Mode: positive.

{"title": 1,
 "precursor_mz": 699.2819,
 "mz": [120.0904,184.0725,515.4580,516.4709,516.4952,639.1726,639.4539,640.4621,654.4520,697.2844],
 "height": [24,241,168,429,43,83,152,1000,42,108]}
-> No annotation. RT 5.4 min.

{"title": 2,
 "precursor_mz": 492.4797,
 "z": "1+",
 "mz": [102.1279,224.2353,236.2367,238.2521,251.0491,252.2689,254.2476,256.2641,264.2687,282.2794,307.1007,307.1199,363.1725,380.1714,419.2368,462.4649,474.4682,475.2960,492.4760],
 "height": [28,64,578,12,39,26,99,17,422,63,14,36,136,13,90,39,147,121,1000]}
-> Ion formula C32H62NO2+; adduct and structure open. Likely class: Sphingolipids. RT 5.2 min.
Fragment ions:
- 102.1279 C6H16N+
- 236.2367 C16H30N+
- 252.2689 C17H34N+
- 254.2476 C16H32NO+
- 264.2687 C18H34N+
- 282.2794 C18H36NO+
- 462.4649 C31H60NO+ (loss of CH2O)
- 474.4682 C32H60NO+ (loss of H2O)
- 492.4760 C32H62NO2+ precursor

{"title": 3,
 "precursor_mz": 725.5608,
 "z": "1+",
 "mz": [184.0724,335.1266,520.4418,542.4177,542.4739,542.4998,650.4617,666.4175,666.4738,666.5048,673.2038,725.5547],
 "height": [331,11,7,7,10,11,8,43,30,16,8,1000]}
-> [M+H]+ of SM 36:4;O2, C41H77N2O6P. RT 5.0 min.
Fragment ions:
- 184.0724 C5H15NO4P+
- 725.5547 C41H78N2O6P+ precursor

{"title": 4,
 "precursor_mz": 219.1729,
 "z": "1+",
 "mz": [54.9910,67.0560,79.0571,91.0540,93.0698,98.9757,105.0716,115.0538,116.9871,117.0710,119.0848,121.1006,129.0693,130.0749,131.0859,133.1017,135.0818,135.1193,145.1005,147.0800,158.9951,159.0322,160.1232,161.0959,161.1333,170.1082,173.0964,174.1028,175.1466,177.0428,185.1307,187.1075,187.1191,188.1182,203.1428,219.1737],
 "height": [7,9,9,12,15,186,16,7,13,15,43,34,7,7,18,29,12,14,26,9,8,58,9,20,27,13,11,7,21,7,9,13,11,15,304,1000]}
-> Ion formula C15H23O+; adduct and structure open. RT 5.3 min.
Structure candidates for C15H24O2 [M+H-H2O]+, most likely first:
- 3,5-Di-tert-butyl-4-hydroxybenzyl alcohol, CC(C)(C)c1cc(CO)cc(C(C)(C)C)c1O 0.30
- other 0.70
Fragment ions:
- 93.0698 C7H9+
- 119.0848 C9H11+
- 121.1006 C9H13+ (loss of C6H10O)
- 131.0859 C10H11+ (loss of C5H12O)
- 133.1017 C10H13+ (loss of C5H10O)
- 145.1005 C11H13+ (loss of C4H10O)
- 161.0959 C11H13O+ (loss of C4H10)
- 161.1333 C12H17+ (loss of C3H6O)
- 203.1428 C14H19O+ (loss of CH4)
- 219.1737 C15H23O+ precursor

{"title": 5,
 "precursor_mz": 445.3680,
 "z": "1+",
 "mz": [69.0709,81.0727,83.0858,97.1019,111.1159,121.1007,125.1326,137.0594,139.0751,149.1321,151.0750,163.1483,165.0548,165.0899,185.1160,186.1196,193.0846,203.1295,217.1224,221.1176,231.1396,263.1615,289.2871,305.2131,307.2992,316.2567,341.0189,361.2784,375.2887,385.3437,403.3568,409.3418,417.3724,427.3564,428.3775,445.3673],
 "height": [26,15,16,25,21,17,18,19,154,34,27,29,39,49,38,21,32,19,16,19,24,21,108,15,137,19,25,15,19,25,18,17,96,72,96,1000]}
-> Tentative composition C29H49O3+. RT 5.5 min.
Fragment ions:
- 69.0709 C5H9+
- 83.0858 C6H11+
- 97.1019 C7H13+
- 111.1159 C8H15+
- 121.1007 C9H13+
- 125.1326 C9H17+
- 137.0594 C8H9O2+
- 139.0751 C8H11O2+
- 149.1321 C11H17+
- 151.0750 C9H11O2+
- 163.1483 C12H19+
- 165.0548 C9H9O3+
- 165.0899 C10H13O2+
- 185.1160 C10H17O3+
- 193.0846 C11H13O3+
- 217.1224 C14H17O2+
- 221.1176 C13H17O3+
- 289.2871 C21H37+
- 305.2131 C19H29O3+
- 307.2992 C21H39O+
- 375.2887 C24H39O3+ (loss of C5H10)
- 385.3437 C27H45O+ (loss of C2H4O2)
- 403.3568 C27H47O2+ (loss of C2H2O)
- 417.3724 C28H49O2+ (loss of CO)
- 427.3564 C29H47O2+ (loss of H2O)
- 445.3673 C29H49O3+ precursor

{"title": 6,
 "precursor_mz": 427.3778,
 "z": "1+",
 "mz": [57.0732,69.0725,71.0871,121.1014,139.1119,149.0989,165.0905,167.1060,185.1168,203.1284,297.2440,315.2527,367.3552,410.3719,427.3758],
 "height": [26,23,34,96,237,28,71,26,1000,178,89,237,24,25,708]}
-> Ion C26H51O4+, likely [M+H]+ of C26H50O4; structure open. RT 5.3 min.
Structure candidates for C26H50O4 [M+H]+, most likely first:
- Dioctyl sebacate, CCCCCCCCOC(=O)CCCCCCCCC(=O)OCCCCCCCC 0.30
- bis (2ethylhexyl) sebacate, CCCCC(CC)COC(=O)CCCCCCCCC(=O)OCC(CC)CCCC 0.14
- bis(6-methylheptyl) decanedioate, CC(C)CCCCCOC(=O)CCCCCCCCC(=O)OCCCCCC(C)C 0.04
- other 0.52
Fragment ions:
- 121.1014 C9H13+
- 139.1119 C9H15O+
- 165.0905 C10H13O2+
- 185.1168 C10H17O3+
- 203.1284 C10H19O4+
- 297.2440 C18H33O3+
- 315.2527 C18H35O4+
- 427.3758 C26H51O4+ precursor

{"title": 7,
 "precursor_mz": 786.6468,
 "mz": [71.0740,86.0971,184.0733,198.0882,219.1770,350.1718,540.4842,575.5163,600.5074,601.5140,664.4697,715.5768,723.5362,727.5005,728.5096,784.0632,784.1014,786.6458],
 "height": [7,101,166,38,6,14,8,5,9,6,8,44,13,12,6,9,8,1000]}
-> Not annotated. RT 5.4 min.

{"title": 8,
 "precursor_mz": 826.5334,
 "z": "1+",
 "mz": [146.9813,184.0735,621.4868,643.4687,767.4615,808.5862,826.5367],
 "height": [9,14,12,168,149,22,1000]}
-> Ion C46H78NNaO8P+, likely [M+Na]+ of C46H78NO8P; structure open. RT 5.6 min.
Fragment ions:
- 146.9813 C2H5NaO4P+
- 767.4615 C43H69NaO8P+ (loss of C3H9N)
- 826.5367 C46H78NNaO8P+ precursor

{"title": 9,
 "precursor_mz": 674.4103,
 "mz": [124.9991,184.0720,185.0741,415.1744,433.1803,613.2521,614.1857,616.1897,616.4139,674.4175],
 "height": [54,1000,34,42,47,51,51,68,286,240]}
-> Unknown. RT 5.2 min.

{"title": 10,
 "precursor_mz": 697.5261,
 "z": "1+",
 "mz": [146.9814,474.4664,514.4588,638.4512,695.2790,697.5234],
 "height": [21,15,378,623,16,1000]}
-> [M+Na]+ of SM 32:1;O2, C37H75N2O6P. RT 5.1 min.
Fragment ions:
- 638.4512 C34H66NNaO6P+ (loss of C3H9N)
- 697.5234 C37H75N2NaO6P+ precursor

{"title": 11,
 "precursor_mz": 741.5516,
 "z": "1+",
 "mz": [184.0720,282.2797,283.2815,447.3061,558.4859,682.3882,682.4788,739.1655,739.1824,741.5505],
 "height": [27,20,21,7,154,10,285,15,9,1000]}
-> Ion C39H79N2NaO7P+, likely [M+Na]+ of C39H79N2O7P; structure open. RT 4.9 min.
Fragment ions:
- 282.2797 C18H36NO+
- 682.4788 C36H70NNaO7P+ (loss of C3H9N)
- 741.5505 C39H79N2NaO7P+ precursor

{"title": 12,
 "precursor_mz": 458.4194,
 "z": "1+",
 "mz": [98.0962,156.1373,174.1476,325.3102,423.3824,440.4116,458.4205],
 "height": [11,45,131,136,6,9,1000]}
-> Ion formula C27H56NO4+; adduct and structure open. RT 5.0 min.
Fragment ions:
- 98.0962 C6H12N+
- 156.1373 C9H18NO+
- 174.1476 C9H20NO2+
- 325.3102 C21H41O2+
- 423.3824 C27H51O3+ (loss of H2O + NH3)
- 440.4116 C27H54NO3+ (loss of H2O)
- 458.4205 C27H56NO4+ precursor

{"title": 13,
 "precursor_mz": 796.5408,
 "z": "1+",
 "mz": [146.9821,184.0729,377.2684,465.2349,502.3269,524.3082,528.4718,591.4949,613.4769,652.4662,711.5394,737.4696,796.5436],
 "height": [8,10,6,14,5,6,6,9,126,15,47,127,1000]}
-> [M+Na]+ of PC 34:2;O, C42H80NO9P. RT 5.6 min.
Fragment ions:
- 146.9821 C2H5NaO4P+
- 465.2349 C23H39NaO6P+
- 737.4696 C39H71NaO9P+ (loss of C3H9N)
- 796.5436 C42H80NNaO9P+ precursor

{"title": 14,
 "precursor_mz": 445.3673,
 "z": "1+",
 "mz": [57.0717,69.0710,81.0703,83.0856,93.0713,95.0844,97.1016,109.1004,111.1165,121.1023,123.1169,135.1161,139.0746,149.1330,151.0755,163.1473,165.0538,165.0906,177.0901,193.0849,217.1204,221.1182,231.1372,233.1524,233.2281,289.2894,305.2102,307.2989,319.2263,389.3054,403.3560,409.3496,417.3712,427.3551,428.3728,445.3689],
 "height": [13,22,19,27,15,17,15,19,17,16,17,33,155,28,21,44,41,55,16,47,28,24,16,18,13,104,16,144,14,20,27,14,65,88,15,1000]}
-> Ion formula C29H49O3+; adduct and structure open. RT 5.1 min.
Fragment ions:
- 81.0703 C6H9+
- 83.0856 C6H11+
- 95.0844 C7H11+
- 97.1016 C7H13+
- 109.1004 C8H13+
- 111.1165 C8H15+
- 123.1169 C9H15+
- 135.1161 C10H15+
- 139.0746 C8H11O2+
- 149.1330 C11H17+
- 151.0755 C9H11O2+
- 163.1473 C12H19+
- 165.0538 C9H9O3+
- 165.0906 C10H13O2+
- 177.0901 C11H13O2+
- 193.0849 C11H13O3+
- 221.1182 C13H17O3+
- 231.1372 C15H19O2+
- 233.1524 C15H21O2+
- 289.2894 C21H37+
- 305.2102 C19H29O3+
- 307.2989 C21H39O+
- 319.2263 C20H31O3+
- 389.3054 C25H41O3+ (loss of C4H8)
- 403.3560 C27H47O2+ (loss of C2H2O)
- 417.3712 C28H49O2+ (loss of CO)
- 427.3551 C29H47O2+ (loss of H2O)
- 445.3689 C29H49O3+ precursor

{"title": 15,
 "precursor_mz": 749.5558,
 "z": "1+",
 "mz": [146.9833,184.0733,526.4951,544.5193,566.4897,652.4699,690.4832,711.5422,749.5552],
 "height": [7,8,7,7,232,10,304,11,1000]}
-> Ion C41H79N2NaO6P+, likely [M+Na]+ of C41H79N2O6P; structure open. Likely class: Sphingolipids. RT 5.5 min.
Fragment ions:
- 690.4832 C38H70NNaO6P+ (loss of C3H9N)
- 749.5552 C41H79N2NaO6P+ precursor

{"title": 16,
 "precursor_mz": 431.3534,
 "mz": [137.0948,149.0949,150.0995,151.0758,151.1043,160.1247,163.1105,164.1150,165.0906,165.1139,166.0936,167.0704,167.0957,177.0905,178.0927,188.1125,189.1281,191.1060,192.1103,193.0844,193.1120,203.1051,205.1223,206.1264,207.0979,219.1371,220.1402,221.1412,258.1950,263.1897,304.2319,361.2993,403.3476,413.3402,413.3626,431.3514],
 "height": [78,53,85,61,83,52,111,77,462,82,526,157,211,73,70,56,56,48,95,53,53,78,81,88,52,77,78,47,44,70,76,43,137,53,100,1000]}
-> Not annotated. RT 5.5 min.

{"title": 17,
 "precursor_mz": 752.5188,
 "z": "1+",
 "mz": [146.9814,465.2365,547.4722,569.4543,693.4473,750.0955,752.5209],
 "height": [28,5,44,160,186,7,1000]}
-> Ion C40H76NNaO8P+, likely [M+Na]+ of C40H76NO8P; structure open. Likely class: Glycerophospholipids. RT 5.7 min.
Fragment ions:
- 146.9814 C2H5NaO4P+
- 693.4473 C37H67NaO8P+ (loss of C3H9N)
- 752.5209 C40H76NNaO8P+ precursor

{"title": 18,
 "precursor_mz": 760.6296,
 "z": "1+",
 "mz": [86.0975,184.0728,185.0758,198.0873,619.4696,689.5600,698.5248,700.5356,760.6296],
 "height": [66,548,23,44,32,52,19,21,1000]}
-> Ion formula C42H87N3O6P+; adduct and structure open. RT 5.2 min.
Fragment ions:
- 86.0975 C5H12N+
- 198.0873 C8H12N3O3+
- 689.5600 C38H78N2O6P+ (loss of C4H9N)
- 760.6296 C42H87N3O6P+ precursor

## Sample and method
Species: Homo sapiens
Preparation in this study: Serum lipid extraction.
Clinical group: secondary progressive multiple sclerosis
Material: serum
Method: LC-QTOF positive mode
Data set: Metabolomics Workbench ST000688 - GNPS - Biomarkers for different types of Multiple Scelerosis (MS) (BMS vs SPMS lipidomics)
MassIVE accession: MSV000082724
